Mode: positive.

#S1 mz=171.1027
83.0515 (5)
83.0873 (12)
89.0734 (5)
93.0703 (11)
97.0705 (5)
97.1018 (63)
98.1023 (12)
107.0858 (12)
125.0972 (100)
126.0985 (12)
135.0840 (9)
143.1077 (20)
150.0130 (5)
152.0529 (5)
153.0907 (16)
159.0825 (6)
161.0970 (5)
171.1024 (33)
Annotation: The ion is C9H15O3+. RT 191 s.
Peak formulas, by exact mass: 93.0703 C7H9+ (loss of C2H6O3) | 97.1018 C7H13+ (loss of C2H2O3) | 107.0858 C8H11+ (loss of CH2O2 + H2O) | 125.0972 C8H13O+ (loss of CH2O2) | 143.1077 C8H15O2+ (loss of CO) | 153.0907 C9H13O2+ (loss of H2O) | 171.1024 precursor
Structure candidates for C9H14O3 [M+H]+, most likely first: 3-butyl-3-methyloxolane-2,5-dione, CCCCC1(C)CC(=O)OC1=O: 5% | 3,3,4,4-tetramethyloxane-2,6-dione, CC1(C)CC(=O)OC(=O)C1(C)C: 5% | 3-methyl-3-propyloxane-2,6-dione, CCCC1(C)CCC(=O)OC1=O: 3% | none of these: 87%

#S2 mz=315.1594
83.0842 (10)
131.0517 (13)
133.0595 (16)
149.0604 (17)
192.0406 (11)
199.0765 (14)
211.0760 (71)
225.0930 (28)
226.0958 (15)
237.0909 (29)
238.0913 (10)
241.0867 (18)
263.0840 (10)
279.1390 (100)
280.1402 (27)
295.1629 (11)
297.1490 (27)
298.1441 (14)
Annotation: Likely formula C19H22O4 ([M+H]+, ion C19H23O4+). RT 209 s.
Peak formulas, by exact mass: 83.0842 C6H11+ | 149.0604 C9H9O2+ (loss of C10H14O2) | 199.0765 C13H11O2+ (loss of C6H12O2) | 211.0760 C14H11O2+ (loss of C5H12O2) | 225.0930 C15H13O2+ (loss of C4H10O2) | 237.0909 C16H13O2+ (loss of C3H10O2) | 241.0867 C15H13O3+ (loss of C4H10O) | 279.1390 C19H19O2+ (loss of 2 H2O) | 297.1490 C19H21O3+ (loss of H2O)
Structure candidates for C19H22O4 [M+H]+, most likely first: Oc1ccc2cc1Oc1ccc(cc1)CCC(O)CC(O)CC2: 19% | Oc1ccc2cc1Oc1ccc(cc1)CCCCC(O)C(O)C2 (in silico): 4% | Oc1ccc2cc1Oc1ccc(cc1)C(O)CCCC(O)CC2: 4% | Oc1ccc2cc1Oc1ccc(cc1)C(O)CC(O)CCCC2: 3% | none of these: 70%

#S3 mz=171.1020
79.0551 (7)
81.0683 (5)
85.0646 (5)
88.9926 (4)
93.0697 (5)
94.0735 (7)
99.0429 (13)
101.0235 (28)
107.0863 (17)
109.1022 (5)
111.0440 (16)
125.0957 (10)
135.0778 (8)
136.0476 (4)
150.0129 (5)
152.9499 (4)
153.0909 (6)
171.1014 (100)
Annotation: Likely formula C9H14O3 ([M+H]+, ion C9H15O3+). RT 248 s.
Peak formulas, by exact mass: 79.0551 C6H7+ (loss of C3H8O3) | 81.0683 C6H9+ (loss of C3H6O3) | 85.0646 C5H9O+ (loss of C4H6O2) | 93.0697 C7H9+ (loss of C2H6O3) | 99.0429 C5H7O2+ (loss of C4H8O) | 101.0235 C4H5O3+ (loss of C5H10) | 107.0863 C8H11+ (loss of CH2O2 + H2O) | 109.1022 C8H13+ (loss of CH2O3) | 111.0440 C6H7O2+ (loss of C3H8O) | 125.0957 C8H13O+ (loss of CH2O2) | 153.0909 C9H13O2+ (loss of H2O) | 171.1014 precursor

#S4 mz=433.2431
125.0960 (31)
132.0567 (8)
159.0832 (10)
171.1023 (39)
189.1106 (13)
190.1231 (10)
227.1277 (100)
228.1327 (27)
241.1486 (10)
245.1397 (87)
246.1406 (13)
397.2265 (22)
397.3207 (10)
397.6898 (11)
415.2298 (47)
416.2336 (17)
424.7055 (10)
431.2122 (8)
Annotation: Tentative composition C21H37O9+. RT 262 s.
Peak formulas, by exact mass: 125.0960 C8H13O+ | 171.1023 C9H15O3+ | 189.1106 C9H17O4+ | 227.1277 C12H19O4+ | 245.1397 C12H21O5+ (loss of C9H16O4) | 415.2298 C21H35O8+ (loss of H2O)

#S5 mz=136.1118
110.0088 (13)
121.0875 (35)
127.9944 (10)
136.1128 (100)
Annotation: The ion is C9H14N+. RT 316 s.

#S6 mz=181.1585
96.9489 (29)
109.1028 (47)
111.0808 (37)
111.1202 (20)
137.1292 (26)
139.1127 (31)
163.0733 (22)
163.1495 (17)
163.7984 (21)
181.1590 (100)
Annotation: The ion is C12H21O+. RT 325 s.
Peak formulas, by exact mass: 109.1028 C8H13+ (loss of C4H8O) | 111.0808 C7H11O+ (loss of C5H10) | 139.1127 C9H15O+ (loss of C3H6) | 163.1495 C12H19+ (loss of H2O) | 181.1590 precursor
Structure candidates for C12H20O [M+H]+, most likely first: 5-ethyl-3,4,5,6-tetramethylcyclohex-2-en-1-one, CCC1(C)C(C)C(=O)C=C(C)C1C: 11% | 5-propan-2-yl-2-propylcyclohex-2-en-1-one, CCCC1=CCC(C(C)C)CC1=O: 5% | 2,5-dimethyl-3-[(2S)-pentan-2-yl]cyclopent-2-en-1-one, CCCC(C)C1=C(C)C(=O)C(C)C1: 5% | none of these: 79%

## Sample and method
Sample origin: Homo sapiens
Acquired on: maXis
Study design: Molecular traces left on hands and phones were sampled from volunteers, repeated 4 months after a first collection. The study asks how stable personal skin and lifestyle chemistry is on hands and phones over time.
Material: hand skin swab
Time: 4 months after first collection (Time2)
Method: maXis Impact, ESI positive
Extract: ethanol-water (1:1)
Title: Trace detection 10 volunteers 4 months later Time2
